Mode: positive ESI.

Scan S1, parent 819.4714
104.106/3%
120.078/3%
129.101/3%
146.983/6% "C4H4O4P+"
203.044/3%
221.054/4%
321.143/14%
322.149/3%
421.232/100%
422.234/28%
423.239/6%
Best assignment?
Composition C36H78NaO14P2+; not identified further. Likely class: Organic phosphoric acids and derivatives. Eluted at 552 s.

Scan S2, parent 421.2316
104.104/3%
133.011/3%
138.167/3%
141.090/7% "C8H13O2+"
141.971/3%
142.094/3%
146.981/60% "C2H5NaO4P+"
147.987/5%
155.001/3%
171.022/3%
172.114/3%
188.916/5%
203.042/17% "C6H13NaO4P+"
221.054/51% "C6H15NaO5P+"
224.964/3%
235.026/3%
313.206/6%
321.144/61% "C12H27NaO6P+"
322.153/14%
332.201/3%
401.173/3%
421.232/100% "precursor"
Which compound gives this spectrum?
C18H39NaO7P+; most likely C18H39O7P as [M+Na]+. No structure assigned. Likely class: Organic phosphoric acids and derivatives. Eluted at 549 s.
Candidates for C18H39O7P [M+Na]+, with the chance of each: Tri(butoxyethyl)phosphate, CCCCOCCOP(=O)(OCCOCCCC)OCCOCCCC (0.16); other (0.84)

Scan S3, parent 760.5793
124.997/4%
144.062/4%
164.963/5%
184.073/100% "C5H15NO4P+"
185.077/15%
260.107/4%
264.267/4% "C18H34N+"
296.125/4%
305.010/5%
313.272/4%
339.291/7%
575.519/4%
577.524/7%
579.393/4%
579.515/4%
617.581/4%
618.590/5%
619.588/5%
756.982/4%
757.500/12%
757.972/5%
760.586/9% "precursor"
Which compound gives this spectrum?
Lipid PC 34:1 (C42H82NO8P, [M+H]+); chains and positions are not fixed. Eluted at 792 s.

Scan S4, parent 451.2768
94.990/7% "CH4O3P+"
95.087/9% "C7H11+"
97.101/6% "C7H13+"
107.083/6%
113.000/70% "CH6O4P+"
121.099/21%
135.114/12%
137.132/7% "C10H17+"
149.133/5% "C11H17+"
151.147/7% "C11H19+"
169.026/100% "C4H10O5P+"
177.162/6% "C13H21+"
187.036/9% "C4H12O6P+"
247.243/8% "C18H31+"
248.243/4%
266.124/5%
280.302/7%
323.248/4%
339.288/80% "C21H39O3+"
340.294/26%
341.299/11%
359.247/6%
What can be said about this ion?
C22H44O7P+; most likely C22H43O7P as [M+H]+. No structure assigned. Likely class: Glycerophospholipids. Eluted at 590 s.
Candidates for C22H43O7P [M+H]+, with the chance of each: CCCCCCCCC=CCCCCCCCC(=O)OCC(O)COP(=O)(O)OC (0.61); CCCCCCCCC=CCCCCCCCC(=O)OC(CO)COP(=O)(O)OC (0.08); other (0.31)

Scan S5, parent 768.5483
113.134/6%
119.084/13% "C9H11+"
123.113/7%
133.100/10% "C10H13+"
137.132/8% "C10H17+"
143.083/6%
159.121/6%
184.072/31% "C5H15NO4P+"
187.147/7% "C14H19+"
195.005/9%
203.175/7%
330.275/22%
341.307/41%
342.304/6%
361.269/12%
395.327/11%
625.505/8%
626.511/6%
627.530/100% "C41H71O4+"
628.531/30%
629.544/18%
766.540/10%
Best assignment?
Composition C43H79NO8P+; not identified further. Likely class: Glycerophospholipids. Eluted at 814 s.

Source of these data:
Sample origin: Homo sapiens
MS platform: maXis
Study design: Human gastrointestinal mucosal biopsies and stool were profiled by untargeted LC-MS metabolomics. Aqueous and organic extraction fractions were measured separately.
Method: aqueous extract, maXis
Material: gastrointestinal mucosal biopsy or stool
Title: Human dataset
